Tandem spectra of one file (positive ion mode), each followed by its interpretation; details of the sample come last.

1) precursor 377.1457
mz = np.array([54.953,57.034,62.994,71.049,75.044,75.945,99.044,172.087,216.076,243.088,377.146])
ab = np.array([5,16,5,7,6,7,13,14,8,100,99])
assignment = ["","C3H5O+","","C4H7O+","C3H7O2+","","C5H7O2+","C10H10N3+","C11H10N3O2+","C12H11N4O2+","C17H21N4O6+ precursor"]
Assignment: C17H20N4O6, [M+H]+: Riboflavin or an isomer (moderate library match). Cc1cc2nc3c(=O)[nH]c(=O)nc-3n(CC(O)C(O)C(O)CO)c2cc1C. Compound class: Organoheterocyclic compounds / Pteridines and derivatives. Elutes at 148 s.

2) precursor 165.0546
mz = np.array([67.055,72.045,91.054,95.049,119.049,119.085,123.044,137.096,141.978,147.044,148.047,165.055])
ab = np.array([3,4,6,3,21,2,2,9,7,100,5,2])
assignment = ["","","C7H7+ loss of C2H2O3","","C8H7O+ loss of CH2O2","","","","","C9H7O2+ loss of H2O","","C9H9O3+ precursor"]
Assignment: The ion is C9H9O3+. Class: Cinnamic acids and derivatives. Elutes at 152 s.

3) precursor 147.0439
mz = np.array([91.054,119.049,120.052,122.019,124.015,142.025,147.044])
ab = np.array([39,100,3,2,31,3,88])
assignment = ["C7H7+ loss of C2O2","C8H7O+ loss of CO","","","","","C9H7O2+ precursor"]
Assignment: The ion is C9H7O2+. Elutes at 153 s.

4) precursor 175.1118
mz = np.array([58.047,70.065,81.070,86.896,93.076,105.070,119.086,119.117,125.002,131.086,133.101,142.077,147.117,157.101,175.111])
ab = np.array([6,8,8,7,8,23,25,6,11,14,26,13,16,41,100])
assignment = ["","","C6H9+ loss of C6H6O","","","C8H9+ loss of C4H6O","C9H11+ loss of C3H4O","","","C10H11+ loss of C2H4O","C10H13+ loss of C2H2O","C11H10+•","C11H15+ loss of CO","C12H13+ loss of H2O","C12H15O+ precursor"]
Assignment: Level 4: C12H15O+. Elutes at 153 s.

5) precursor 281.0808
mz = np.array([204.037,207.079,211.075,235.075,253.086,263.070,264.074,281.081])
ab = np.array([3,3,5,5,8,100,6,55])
assignment = ["","","C14H11O2+ loss of C3H2O2","C16H11O2+ loss of CH2O2","C16H13O3+ loss of CO","C17H11O3+ loss of H2O","","C17H13O4+ precursor"]
Assignment: The ion is C17H13O4+. Elutes at 154 s.

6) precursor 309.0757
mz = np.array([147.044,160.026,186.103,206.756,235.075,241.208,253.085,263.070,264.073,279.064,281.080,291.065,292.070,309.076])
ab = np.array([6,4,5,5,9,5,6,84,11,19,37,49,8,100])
assignment = ["C9H7O2+","","","","C16H11O2+ loss of C2H2O3","","C16H13O3+ loss of C2O2","C17H11O3+ loss of CH2O2","","C17H11O4+ loss of CH2O","C17H13O4+ loss of CO","C18H11O4+ loss of H2O","","C18H13O5+ precursor"]
Assignment: The ion is C18H13O5+. Elutes at 154 s.

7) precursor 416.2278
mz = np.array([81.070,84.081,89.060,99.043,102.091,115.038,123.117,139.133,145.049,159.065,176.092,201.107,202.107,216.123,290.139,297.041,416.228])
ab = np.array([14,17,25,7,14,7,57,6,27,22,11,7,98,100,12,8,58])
assignment = ["C6H9+","C5H10N+","C4H9O2+","C5H7O2+","C5H12NO+","C5H7O3+","C9H15+","","C6H9O4+","C7H11O4+","C7H14NO4+","","C9H16NO4+","C10H18NO4+","","","C20H34NO8+ precursor"]
Assignment: Likely formula C20H33NO8 ([M+H]+, ion C20H34NO8+). Elutes at 157 s.

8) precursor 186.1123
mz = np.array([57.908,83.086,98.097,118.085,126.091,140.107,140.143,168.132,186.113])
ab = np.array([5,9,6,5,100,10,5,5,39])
assignment = ["","C6H11+","C6H12N+ loss of C3H4O3","","C7H12NO+ loss of C2H4O2","C8H14NO+ loss of CH2O2","","","C9H16NO3+ precursor"]
Assignment: The ion is C9H16NO3+. Elutes at 158 s.

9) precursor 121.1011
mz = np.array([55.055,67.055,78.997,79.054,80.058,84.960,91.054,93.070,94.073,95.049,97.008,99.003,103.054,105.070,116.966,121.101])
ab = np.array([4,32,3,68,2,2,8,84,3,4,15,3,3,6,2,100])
assignment = ["C4H7+ loss of C5H6","C5H7+ loss of C4H6","","C6H7+ loss of C3H6","","","C7H7+ loss of C2H6","C7H9+ loss of C2H4","","","","","","C8H9+ loss of CH4","","C9H13+ precursor"]
Assignment: The ion is C9H13+. Elutes at 158 s.

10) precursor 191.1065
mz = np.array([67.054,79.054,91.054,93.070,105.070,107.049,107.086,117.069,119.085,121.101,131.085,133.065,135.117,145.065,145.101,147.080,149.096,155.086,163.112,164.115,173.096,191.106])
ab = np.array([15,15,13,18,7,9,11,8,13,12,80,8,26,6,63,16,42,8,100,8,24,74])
assignment = ["C5H7+","C6H7+","C7H7+","C7H9+ loss of C5H6O2","C8H9+ loss of C4H6O2","C7H7O+ loss of C5H8O","C8H11+ loss of C4H4O2","C9H9+ loss of C3H6O2","C9H11+ loss of C3H4O2","C9H13+ loss of C3H2O2","C10H11+ loss of C2H4O2","C9H9O+ loss of C3H6O","C10H15+ loss of C2O2","C10H9O+ loss of C2H6O","C11H13+ loss of CH2O2","C10H11O+ loss of C2H4O","C10H13O+ loss of C2H2O","C12H11+ loss of 2 H2O","C11H15O+ loss of CO","","C12H13O+ loss of H2O","C12H15O2+ precursor"]
Assignment: The ion is C12H15O2+. Elutes at 158 s.

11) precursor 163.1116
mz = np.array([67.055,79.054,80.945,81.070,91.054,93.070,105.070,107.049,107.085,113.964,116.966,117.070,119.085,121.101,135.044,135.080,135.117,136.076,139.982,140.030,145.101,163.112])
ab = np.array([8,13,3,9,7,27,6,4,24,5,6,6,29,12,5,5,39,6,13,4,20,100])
assignment = ["C5H7+ loss of C6H8O","C6H7+ loss of C5H8O","","C6H9+ loss of C5H6O","C7H7+ loss of C4H8O","C7H9+ loss of C4H6O","C8H9+ loss of C3H6O","C7H7O+ loss of C4H8","C8H11+ loss of C3H4O","","","C9H9+ loss of C2H6O","C9H11+ loss of C2H4O","C9H13+ loss of C2H2O","","C9H11O+ loss of C2H4","C10H15+ loss of CO","","","","C11H13+ loss of H2O","C11H15O+ precursor"]
Assignment: The ion is C11H15O+. Elutes at 159 s.

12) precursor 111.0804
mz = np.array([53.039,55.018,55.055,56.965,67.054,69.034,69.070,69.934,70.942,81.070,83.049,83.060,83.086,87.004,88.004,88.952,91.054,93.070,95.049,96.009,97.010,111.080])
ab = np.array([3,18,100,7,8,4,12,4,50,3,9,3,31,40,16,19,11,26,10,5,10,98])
assignment = ["","C3H3O+ loss of C4H8","C4H7+ loss of C3H4O","","C5H7+ loss of C2H4O","","C5H9+ loss of C2H2O","","","","C5H7O+ loss of C2H4","","C6H11+ loss of CO","","","","","C7H9+ loss of H2O","C6H7O+ loss of CH4","","","C7H11O+ precursor"]
Assignment: The ion is C7H11O+. Elutes at 160 s.

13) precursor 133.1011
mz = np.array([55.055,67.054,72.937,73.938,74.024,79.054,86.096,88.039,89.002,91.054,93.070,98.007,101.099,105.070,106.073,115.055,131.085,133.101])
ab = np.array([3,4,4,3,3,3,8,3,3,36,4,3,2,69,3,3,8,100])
assignment = ["","C5H7+ loss of C5H6","","","","C6H7+ loss of C4H6","","","","C7H7+ loss of C3H6","C7H9+ loss of C3H4","","","C8H9+ loss of C2H4","","","","C10H13+ precursor"]
Assignment: Formula only (level 4): ion C10H13+; adduct uncertain. Elutes at 162 s.

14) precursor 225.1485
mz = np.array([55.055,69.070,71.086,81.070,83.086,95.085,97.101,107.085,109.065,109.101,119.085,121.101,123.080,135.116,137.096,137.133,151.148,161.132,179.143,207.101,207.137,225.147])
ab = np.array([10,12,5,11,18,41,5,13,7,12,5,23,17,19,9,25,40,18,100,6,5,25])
assignment = ["C4H7+","C5H9+","C5H11+","C6H9+","C6H11+","C7H11+","C7H13+","C8H11+","C7H9O+","C8H13+","C9H11+","C9H13+","C8H11O+","C10H15+ loss of C3H6O3","C9H13O+ loss of C4H8O2","C10H17+ loss of C3H4O3","C11H19+ loss of C2H2O3","C12H17+ loss of CH2O2 + H2O","C12H19O+ loss of CH2O2","","C13H19O2+ loss of H2O","C13H21O3+ precursor"]
Assignment: Likely formula C13H20O3 ([M+H]+, ion C13H21O3+). Elutes at 163 s.

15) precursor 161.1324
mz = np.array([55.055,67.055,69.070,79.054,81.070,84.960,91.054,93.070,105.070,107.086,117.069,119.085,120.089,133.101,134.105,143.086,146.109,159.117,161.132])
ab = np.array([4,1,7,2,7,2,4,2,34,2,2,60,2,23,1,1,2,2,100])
assignment = ["C4H7+","","C5H9+ loss of C7H8","","C6H9+ loss of C6H8","","C7H7+ loss of C5H10","","C8H9+ loss of C4H8","","","C9H11+ loss of C3H6","","C10H13+ loss of C2H4","","","","","C12H17+ precursor"]
Assignment: The ion is C12H17+. Elutes at 164 s.

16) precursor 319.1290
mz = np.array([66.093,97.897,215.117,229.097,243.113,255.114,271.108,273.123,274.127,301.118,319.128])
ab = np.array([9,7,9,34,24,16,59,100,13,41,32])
assignment = ["","","C13H15N2O+","C13H13N2O2+ loss of C3H6O3","C14H15N2O2+ loss of C2H4O3","","C15H15N2O3+ loss of CH4O2","C15H17N2O3+ loss of CH2O2","","C16H17N2O4+ loss of H2O","C16H19N2O5+ precursor"]
Assignment: Likely formula C16H18N2O5 ([M+H]+, ion C16H19N2O5+). Elutes at 164 s.

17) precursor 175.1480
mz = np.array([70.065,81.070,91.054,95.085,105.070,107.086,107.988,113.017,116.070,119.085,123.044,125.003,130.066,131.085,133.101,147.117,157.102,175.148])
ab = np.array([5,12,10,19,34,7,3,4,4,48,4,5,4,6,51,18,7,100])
assignment = ["","C6H9+ loss of C7H10","C7H7+ loss of C6H12","C7H11+ loss of C6H8","C8H9+ loss of C5H10","C8H11+ loss of C5H8","","","","C9H11+ loss of C4H8","","","","C10H11+ loss of C3H8","C10H13+ loss of C3H6","C11H15+ loss of C2H4","","C13H19+ precursor"]
Assignment: Precursor ion composition C13H19+; no structure assigned. Elutes at 165 s.

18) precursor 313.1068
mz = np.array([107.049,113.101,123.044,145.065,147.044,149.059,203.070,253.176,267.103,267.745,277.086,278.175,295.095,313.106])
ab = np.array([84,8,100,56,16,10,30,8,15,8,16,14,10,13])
assignment = ["C7H7O+","","C7H7O2+","C10H9O+","C9H7O2+","C9H9O2+","C12H11O3+","","","","C18H13O3+ loss of 2 H2O","","","C18H17O5+ precursor"]
Assignment: The ion is C18H17O5+. Elutes at 165 s.

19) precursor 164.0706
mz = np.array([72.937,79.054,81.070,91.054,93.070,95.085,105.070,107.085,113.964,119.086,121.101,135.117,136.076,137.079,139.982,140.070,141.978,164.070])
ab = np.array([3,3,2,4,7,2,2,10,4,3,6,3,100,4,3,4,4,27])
assignment = ["","","","","C7H9+ loss of C2HNO2","","","","","","","","C8H10NO+ loss of CO","","","","","C9H10NO2+ precursor"]
Assignment: The ion is C9H10NO2+. Elutes at 170 s.
Ranked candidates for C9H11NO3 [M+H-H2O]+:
Tyrosine, NC(Cc1ccc(O)cc1)C(=O)O (15%)
2-(2-imino-6-oxocyclohexylidene)propanoic acid, CC(C(=O)O)=C1C(=N)CCCC1=O (5%)
CC(=O)c1c(CO)cnc(C)c1O (4%)
3-Hydroxyphenylalanine, NC(Cc1cccc(O)c1)C(=O)O (3%)
none of these (73%)

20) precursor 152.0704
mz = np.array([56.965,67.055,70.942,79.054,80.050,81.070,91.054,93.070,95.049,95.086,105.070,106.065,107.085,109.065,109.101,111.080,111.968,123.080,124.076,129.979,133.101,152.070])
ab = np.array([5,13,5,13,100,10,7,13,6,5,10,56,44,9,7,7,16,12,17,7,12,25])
assignment = ["","C5H7+ loss of C3H3NO2","","C6H7+ loss of C2H3NO2","C5H6N+ loss of C3H4O2","C6H9+ loss of C2HNO2","C7H7+ loss of CH3NO2","C7H9+ loss of CHNO2","C6H7O+ loss of C2H3NO","","","C7H8N+ loss of CH2O2","","C7H9O+ loss of HNCO","","","","","C7H10NO+ loss of CO","","","C8H10NO2+ precursor"]
Assignment: The ion is C8H10NO2+. Elutes at 171 s.

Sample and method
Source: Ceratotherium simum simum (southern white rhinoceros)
Acquired on: Q Exactive
Preparation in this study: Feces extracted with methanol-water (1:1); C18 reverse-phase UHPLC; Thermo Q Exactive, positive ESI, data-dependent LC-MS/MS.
Sample: sex: female; method: C18 reverse phase, positive ESI, Q Exactive; material: feces; extract: methanol-water (1:1); setting: zoo; latitude and longitude as deposited: 32.88 N, 117.23 W; health: healthy
Project: SD Zoo - Rhino fecal samples 2019
Tags: Rhino, fecal
MassIVE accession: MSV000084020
